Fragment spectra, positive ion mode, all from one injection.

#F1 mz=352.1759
67.0547=29 = C5H7+;85.0650=62 = C5H9O+;86.0683=5;95.0493=90 = C6H7O+;96.0526=9;123.0442=5 = C7H7O2+;127.0758=68 = C7H11O2+;128.0791=9;141.0548=8 = C7H9O3+;155.0706=100 = C8H11O3+;156.0741=16;179.0707=64 = C10H11O3+;180.0740=13;229.1224=5 = C15H17O2+;233.1172=10 = C14H17O3+;247.1326=8 = C15H19O3+;275.1284=15 = C16H19O4+ loss of C2H7NO2;276.1320=5
C18H26NO6+; most likely C18H22O6 as [M+NH4]+. No structure assigned. Estimated probability 0.97. Retention 330 s.

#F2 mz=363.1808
71.0495=17 = C4H7O+;97.0650=10 = C6H9O+;99.0442=9 = C5H7O2+;113.0600=6 = C6H9O2+;123.0810=6;127.0394=88 = C6H7O3+;128.0425=8;215.1074=5 = C14H15O2+;219.0660=49 = C12H11O4+;220.0687=9;233.1173=29 = C14H17O3+;234.1215=8;243.1025=7 = C15H15O3+;261.1127=100 = C15H17O4+;261.1483=8 = C16H21O3+;262.1163=29;275.1288=12 = C16H19O4+ loss of C4H8O2;276.1319=38;277.1344=7;303.1615=11;304.1633=5;318.1784=9
C20H27O6+; most likely C20H26O6 as [M+H]+. No structure assigned. Estimated probability 0.96. Retention 311 s.

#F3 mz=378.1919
235.0968=8 = C13H15O4+;259.0968=6 = C15H15O4+;277.1073=6 = C15H17O5+;283.1328=4 = C18H19O3+ loss of C2H9NO3;301.1436=18 = C18H21O4+ loss of C2H7NO2;343.1546=39 = C20H23O5+ loss of H2O + NH3;344.1587=7;361.1651=100 = C20H25O6+ loss of NH3;362.1675=13
C20H28NO6+; most likely C20H24O6 as [M+NH4]+. No structure assigned. Estimated probability 0.97. Retention 299 s.

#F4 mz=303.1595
71.0495=20 = C4H7O+;91.0543=19 = C7H7+;175.0758=37 = C11H11O2+;177.0555=22 = C10H9O3+;177.0916=16 = C11H13O2+;191.0710=29 = C11H11O3+;203.0711=28 = C12H11O3+;209.0808=30 = C11H13O4+ loss of C7H10;215.1071=36 = C14H15O2+ loss of C4H8O2;217.0866=100 = C13H13O3+ loss of C5H10O;217.1221=64 = C14H17O2+ loss of C4H6O2;218.0912=22;218.1257=19;219.1025=40 = C13H15O3+ loss of C5H8O;219.1386=15 = C14H19O2+ loss of C4H4O2;233.1176=47 = C14H17O3+ loss of C4H6O;243.1381=19 = C16H19O2+ loss of C2H4O2;245.1177=76 = C15H17O3+ loss of C3H6O;246.1213=19;261.1129=38 = C15H17O4+ loss of C3H6;285.1488=23 = C18H21O3+ loss of H2O;303.1596=39 = precursor
Ion formula C18H23O4+; adduct and structure open. Estimated probability 0.99. Retention 325 s.

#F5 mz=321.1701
85.0651=9 = C5H9O+;95.0494=18 = C6H7O+;127.0757=15 = C7H11O2+;155.0706=36 = C8H11O3+;156.0739=7;185.0968=6 = C13H13O+;193.0866=13 = C11H13O3+;201.0919=5 = C13H13O2+;203.1074=13 = C13H15O2+;204.1108=5;229.0867=12;247.0969=23 = C14H15O4+ loss of C4H10O;248.1004=7;289.1439=100 = C17H21O4+ loss of CH4O;290.1473=44
C18H25O5+; most likely C18H24O5 as [M+H]+. No structure assigned. Estimated probability 0.95. Retention 301 s.

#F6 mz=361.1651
81.0701=5 = C6H9+;105.0338=17 = C7H5O+;107.0494=7 = C7H7O+;109.0651=16 = C7H9O+;121.0652=9 = C8H9O+;121.1015=22 = C9H13+;123.0807=8;135.0808=7 = C9H11O+;137.0599=10 = C8H9O2+;149.0965=100 = C10H13O+;150.1044=14 = C10H14O+•;163.0756=50 = C10H11O2+;164.0790=10;183.0661=5 = C9H11O4+;184.0369=9;213.0763=52 = C10H13O5+;257.1171=7 = C16H17O3+;273.1122=7 = C16H17O4+ loss of C4H8O2;315.1591=9 = C19H23O4+ loss of CH2O2;319.1183=65 = C17H19O6+ loss of C3H6;320.1221=5;361.1657=18 = precursor
Ion formula C20H25O6+; adduct and structure open. Estimated probability 1.00. Retention 300 s.

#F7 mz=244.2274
69.0703=36 = C5H9+;81.0700=14 = C6H9+;83.0858=21 = C6H11+;85.0651=20 = C5H9O+;95.0857=65 = C7H11+;97.1012=12 = C7H13+;99.0806=17 = C6H11O+;107.0859=22 = C8H11+;109.0652=10 = C7H9O+;109.1015=62 = C8H13+;121.1015=48 = C9H13+;123.1171=42 = C9H15+;127.1120=12 = C8H15O+;135.1172=48;149.1328=51 = C11H17+ loss of C3H13NO2;150.1364=11;151.1485=88 = C11H19+ loss of C3H11NO2;152.1520=19;153.1274=9;191.1799=100 = C14H23+ loss of 2 H2O + NH3;192.1835=34;227.2009=24 = C14H27O2+ loss of NH3
Ion formula C14H30NO2+; adduct and structure open. Estimated probability 1.00. Retention 306 s.

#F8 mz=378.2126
55.0548=59 = C4H7+;57.0341=77 = C3H5O+;59.0497=45 = C3H7O+;67.0547=27 = C5H7+;69.0340=34 = C4H5O+;71.0495=60 = C4H7O+;73.0653=27 = C4H9O+;83.0494=27 = C5H7O+;85.0651=83 = C5H9O+;95.0858=26 = C7H11+;97.0651=100 = C6H9O+;99.0443=96 = C5H7O2+;101.0600=48 = C5H9O2+;111.0810=25 = C7H11O+;113.0599=43 = C6H9O2+;115.0760=29 = C6H11O2+;123.0807=37;127.0393=54 = C6H7O3+;131.0707=24 = C6H11O3+;141.0914=56 = C8H13O2+;142.0998=30;249.1131=32 = C14H17O4+
Ion formula C17H32NO8+; adduct and structure open. Estimated probability 0.91. Retention 317 s.
Chance of each structure for C17H28O8 [M+NH4]+: C(OCC(COCC1CO1)(COCC1CO1)COCC1CO1)C1CO1: 0.23; not listed: 0.77

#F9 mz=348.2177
71.0495=7 = C4H7O+;113.0600=100 = C6H9O2+;114.0633=11;123.0806=7;177.0914=33 = C11H13O2+;178.0948=7;193.0868=11 = C11H13O3+;217.1224=13 = C14H17O2+;218.1245=6;219.1384=42 = C14H19O2+;220.1420=14;243.1391=6 = C16H19O2+;245.1176=30 = C15H17O3+;246.1209=10;261.1495=23 = C16H21O3+ loss of C4H9NO;262.1519=9;285.1855=7 = C19H25O2+ loss of CH5NO2;286.1881=6;289.1799=14 = C18H25O3+ loss of C2H5NO;290.1825=6;331.1909=15 = C20H27O4+ loss of NH3;332.1946=10
C20H30NO4+; most likely C20H26O4 as [M+NH4]+. No structure assigned. Estimated probability 0.98. Retention 325 s.

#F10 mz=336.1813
97.0651=19 = C6H9O+;101.0600=8 = C5H9O2+;123.0808=11;163.0754=13 = C10H11O2+;189.0914=14 = C12H13O2+;191.0709=22 = C11H11O3+;209.0815=31 = C11H13O4+;213.1279=9 = C15H17O+;217.0863=22 = C13H13O3+;217.1212=7;231.1382=25 = C15H19O2+;232.1414=8;241.1228=34 = C16H17O2+ loss of C2H9NO3;242.1261=12;243.1385=16 = C16H19O2+ loss of C2H7NO3;244.1423=6;245.0813=7;259.1332=100 = C16H19O3+ loss of C2H7NO2;260.1365=32;269.1180=7 = C17H17O3+ loss of CH9NO2;287.1283=82 = C17H19O4+ loss of CH7NO;288.1320=26
C18H26NO5+; most likely C18H22O5 as [M+NH4]+. No structure assigned. Estimated probability 0.96. Retention 335 s.

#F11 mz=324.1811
81.0700=11 = C6H9+;95.0858=8 = C7H11+;97.0650=33 = C6H9O+;111.0808=6 = C7H11O+;125.0600=27 = C7H9O2+;131.0707=7 = C6H11O3+;135.0809=11 = C9H11O+;153.0915=19 = C9H13O2+;163.0751=8 = C10H11O2+;165.0916=8 = C10H13O2+;177.1278=16 = C12H17O+;191.1070=7 = C12H15O2+;205.0503=11;205.0863=96 = C12H13O3+;205.1230=15 = C13H17O2+;219.0813=7;219.1018=100 = C13H15O3+;229.0859=7 = C14H13O3+ loss of C3H13NO2;247.0964=41 = C14H15O4+ loss of C3H11NO;247.1332=51 = C15H19O3+ loss of C2H7NO2;261.1507=6;307.1543=14 = C17H23O5+ loss of NH3
Ion formula C17H26NO5+; adduct and structure open. Estimated probability 0.98. Retention 303 s.

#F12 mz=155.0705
58.0657=10;59.0734=7;67.0547=63 = C5H7+ loss of C3H4O3;81.0706=5 = C6H9+ loss of C2H2O3;85.0650=75 = C5H9O+ loss of C3H2O2;88.9881=5;95.0493=100 = C6H7O+ loss of C2H4O2;95.0857=34;97.0648=22 = C6H9O+ loss of C2H2O2;109.0650=5 = C7H9O+ loss of CH2O2;109.1013=27;113.0706=5;113.9644=8;127.0757=17 = C7H11O2+ loss of CO;129.1251=5;136.0754=8;137.0965=16;144.0589=5;155.0706=12 = precursor
Ion formula C8H11O3+; adduct and structure open. Estimated probability 1.00. Retention 302 s.

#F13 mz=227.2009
57.0341=16 = C3H5O+;57.0704=38 = C4H9+;69.0703=56 = C5H9+;81.0701=33 = C6H9+;83.0857=24 = C6H11+;85.0649=16 = C5H9O+;95.0857=61 = C7H11+;97.1014=17 = C7H13+;107.0857=34 = C8H11+;109.1014=62 = C8H13+;110.1046=12;121.1014=49 = C9H13+;123.1171=100 = C9H15+;124.1208=15;125.0966=13 = C8H13O+;127.1121=12 = C8H15O+;135.1172=47;149.1329=34 = C11H17+ loss of C3H10O2;151.1485=87 = C11H19+ loss of C3H8O2;152.1519=20;191.1799=40 = C14H23+ loss of 2 H2O;192.1834=18
Ion formula C14H27O2+; adduct and structure open. Estimated probability 1.00. Retention 312 s.

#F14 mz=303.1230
95.0860=4 = C7H11+;97.0651=5 = C6H9O+;99.0439=7 = C5H7O2+;101.0600=8 = C5H9O2+;109.0650=7 = C7H9O+;113.0598=5 = C6H9O2+;121.1017=4 = C9H13+;123.0809=8;123.1175=4 = C9H15+;127.0760=7 = C7H11O2+;139.1126=5 = C9H15O+;165.0907=4 = C10H13O2+;169.0861=4 = C9H13O3+;215.0707=7 = C13H11O3+ loss of C4H8O2;243.0655=100 = C14H11O4+ loss of C3H8O;244.0691=8;257.1176=4 = C16H17O3+ loss of CH2O2;260.0681=6;261.0747=16;267.1016=5 = C17H15O3+ loss of 2 H2O;285.1130=22 = C17H17O4+ loss of H2O;303.1212=8 = precursor
Ion formula C17H19O5+; adduct and structure open. Estimated probability 1.00. Retention 300 s.

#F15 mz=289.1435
67.0546=5 = C5H7+;95.0490=6 = C6H7O+;97.0650=7 = C6H9O+;101.0598=6 = C5H9O2+;113.0597=5 = C6H9O2+;115.0758=4 = C6H11O2+;123.0805=7;127.0758=8 = C7H11O2+;157.1012=7 = C12H13+;169.0863=17 = C9H13O3+;185.0966=21 = C13H13O+;193.0865=30 = C11H13O3+ loss of C6H8O;201.0918=13 = C13H13O2+ loss of C4H8O2;202.1003=5 = C13H14O2+•;203.1075=27 = C13H15O2+ loss of C4H6O2;219.1020=8 = C13H15O3+ loss of C4H6O;229.0859=28 = C14H13O3+ loss of C3H8O;243.1382=8 = C16H19O2+ loss of CH2O2;245.1529=5;247.0969=34 = C14H15O4+ loss of C3H6;248.0999=7;289.1438=100 = precursor
Ion formula C17H21O4+; adduct and structure open. Possibly formed in the source. Estimated probability 0.99. Retention 301 s.

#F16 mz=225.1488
93.0699=6 = C7H9+;95.0858=8 = C7H11+;101.9502=13;107.0858=6 = C8H11+;109.0650=31 = C7H9O+;109.1017=11 = C8H13+;113.0598=6 = C6H9O2+;121.1017=9 = C9H13+;123.0808=7;133.1016=12 = C10H13+ loss of C3H8O3;137.0967=10 = C9H13O+ loss of C4H8O2;149.1329=23 = C11H17+ loss of C2H4O3;151.1121=100 = C10H15O+ loss of C3H6O2;152.1154=7;160.9874=7;161.1329=7 = C12H17+ loss of CH2O2 + H2O;165.0914=6 = C10H13O2+ loss of C3H8O;165.1275=12 = C11H17O+ loss of C2H4O2;179.1436=17 = C12H19O+ loss of CH2O2;183.1019=13 = C10H15O3+ loss of C3H6;207.1395=6 = C13H19O2+ loss of H2O;225.1491=19 = precursor
Ion formula C13H21O3+; adduct and structure open. Estimated probability 1.00. Retention 300 s.

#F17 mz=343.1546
68.9975=7 = C3HO2+;97.0650=5 = C6H9O+;105.0336=23 = C7H5O+;111.0445=16 = C6H7O2+;123.0807=5;163.0755=35 = C10H11O2+;164.0789=7;168.1026=6;177.0911=13 = C11H13O2+;189.0551=10 = C11H9O3+;231.0656=8 = C13H11O4+;231.1013=6 = C14H15O3+;241.0508=16 = C14H9O4+;245.0447=11 = C13H9O5+ loss of C7H14;259.0604=100 = C14H11O5+ loss of C6H12;260.0641=29;273.1122=7 = C16H17O4+ loss of C4H6O;283.0973=11 = C17H15O4+ loss of C3H8O;287.1643=5 = C18H23O3+ loss of C2O2;301.1076=54 = C17H17O5+ loss of C3H6;302.1111=20;343.1543=42 = precursor
C20H23O5+; most likely C20H22O5 as [M+H]+. No structure assigned. Estimated probability 0.91. Retention 310 s.

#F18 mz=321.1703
99.0441=4 = C5H7O2+;173.0964=4 = C12H13O+;175.1129=5 = C12H15O+;177.0914=4 = C11H13O2+;191.1071=10 = C12H15O2+;199.1703=9;205.0864=81 = C12H13O3+;206.0900=19;219.1022=35 = C13H15O3+;220.1051=9;223.0969=5 = C12H15O4+ loss of C6H10O;233.1539=21 = C15H21O2+ loss of C3H4O3;234.1577=8;261.1490=100 = C16H21O3+ loss of C2H4O2;262.1524=41;289.1441=9 = C17H21O4+ loss of CH4O
C18H25O5+; most likely C18H24O5 as [M+H]+. No structure assigned. Estimated probability 0.91. Retention 323 s.

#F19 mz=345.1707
97.0650=10 = C6H9O+;99.0441=13 = C5H7O2+;123.0810=9;189.0918=9 = C12H13O2+;211.1125=6 = C15H15O+;215.0709=30 = C13H11O3+;215.1071=7 = C14H15O2+;229.1226=16 = C15H17O2+;239.1071=20 = C16H15O2+;241.1221=7 = C16H17O2+;242.0944=10 = C15H14O3+•;243.0654=10 = C14H11O4+;256.1079=6;257.1175=100 = C16H17O3+ loss of C4H8O2;271.1699=18 = C18H23O2+ loss of C2H2O3;274.1155=9;281.1533=17;285.1133=10 = C17H17O4+ loss of C3H8O;299.1647=59 = C19H23O3+ loss of CH2O2;300.1683=7;303.1228=14 = C17H19O5+ loss of C3H6;327.1594=9 = C20H23O4+ loss of H2O
Ion formula C20H25O5+; adduct and structure open. Estimated probability 1.00. Retention 316 s.

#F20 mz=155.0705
67.0547=66 = C5H7+ loss of C3H4O3;85.0651=79 = C5H9O+ loss of C3H2O2;95.0493=100 = C6H7O+ loss of C2H4O2;95.0856=11;97.0649=7 = C6H9O+ loss of C2H2O2;109.1021=6;119.0844=5;127.0759=24 = C7H11O2+ loss of CO;155.0714=9 = precursor
Ion formula C8H11O3+; adduct and structure open. Estimated probability 1.00. Retention 330 s.

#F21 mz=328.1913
163.0757=2 = C10H11O2+;164.1074=9 = C10H14NO+;241.1215=3;251.1069=4 = C17H15O2+ loss of C3H11NO;269.1178=7 = C17H17O3+ loss of C3H9N;287.1272=4;300.1964=53 = C19H26NO2+ loss of CO;301.2007=17;328.1913=100 = precursor
Ion formula C20H26NO3+; adduct and structure open. Estimated probability 0.99. Retention 317 s.

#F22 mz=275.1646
99.0439=5 = C5H7O2+;101.0600=8 = C5H9O2+;111.0444=9 = C6H7O2+;111.0804=9 = C7H11O+;113.0602=8 = C6H9O2+;119.0859=4 = C9H11+;147.0811=6 = C10H11O+;183.1028=5 = C10H15O3+ loss of C7H8;188.1209=7;189.1279=10 = C13H17O+ loss of C4H6O2;191.0707=16 = C11H11O3+ loss of C6H12;193.1222=9 = C12H17O2+ loss of C5H6O;215.1074=8 = C14H15O2+ loss of C3H8O;215.1432=10 = C15H19O+ loss of C2H4O2;230.1671=56 = C16H22O+•;231.1741=40 = C16H23O+ loss of CO2;232.1089=7;233.1176=100 = C14H17O3+ loss of C3H6;233.1549=9 = C15H21O2+ loss of C2H2O;234.1209=5;239.1284=8;275.1659=8 = precursor
Ion formula C17H23O3+; adduct and structure open. Estimated probability 0.93. Retention 316 s.

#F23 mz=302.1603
56.0500=21 = C3H6N+;56.0626=11;74.0967=11 = C4H12N+;81.0700=19 = C6H9+;83.0494=39 = C5H7O+;83.0859=11 = C6H11+;84.0446=18 = C4H6NO+;85.0284=21 = C4H5O2+;86.0602=12 = C4H8NO+;95.0857=23 = C7H11+;97.0650=11 = C6H9O+;99.0442=29 = C5H7O2+;106.0865=17 = C4H12NO2+;107.0858=19 = C8H11+;109.1017=12 = C8H13+;113.0598=20 = C6H9O2+;121.1013=14 = C9H13+;123.0806=24;123.1172=100 = C9H15+;125.0965=15 = C8H13O+;169.0862=11 = C9H13O3+;177.0916=27 = C11H13O2+
Ion formula C14H24NO6+; adduct and structure open. Estimated probability 0.96. Retention 308 s.

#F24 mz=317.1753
55.0548=36 = C4H7+;56.0501=67;56.0626=16;81.0701=17 = C6H9+;83.0494=40 = C5H7O+;83.0857=17 = C6H11+;84.0446=95;85.0650=12 = C5H9O+;86.0603=33;95.0858=17 = C7H11+;97.0653=26 = C6H9O+;107.0856=31 = C8H11+;115.0392=14 = C5H7O3+;122.1095=48;123.1172=100 = C9H15+;125.0964=52 = C8H13O+;244.0732=35;245.0810=14 = C14H13O4+ loss of C5H12;258.1212=12;259.1322=17;276.0995=18;301.1444=37 = C18H21O4+ loss of CH4
Ion formula C19H25O4+; adduct and structure open. Estimated probability 0.91. Retention 307 s.

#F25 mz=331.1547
71.0495=11 = C4H7O+;95.0856=4 = C7H11+;97.0651=7 = C6H9O+;101.0598=6 = C5H9O2+;113.0595=5 = C6H9O2+;123.0809=8;149.0601=89 = C9H9O2+;169.0863=7 = C9H13O3+;175.0759=4 = C11H11O2+;215.1070=9 = C14H15O2+;217.1233=5 = C14H17O2+;219.0658=81 = C12H11O4+;219.0998=5;233.1173=45 = C14H17O3+ loss of C5H6O2;243.1015=8 = C15H15O3+ loss of C4H8O2;247.0972=6 = C14H15O4+ loss of C5H8O;261.1128=100 = C15H17O4+ loss of C4H6O;262.1164=7;289.1427=5
Ion formula C19H23O5+; adduct and structure open. Estimated probability 0.99. Retention 309 s.

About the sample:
Sample origin: Homo sapiens
Acquired on: Q Exactive
Method: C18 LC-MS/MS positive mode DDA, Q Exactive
Material: tooth crown (enamel and dentin)
Treatment: peroxymonosulfate bleaching
Data set: phase 3 300 human teeth samples
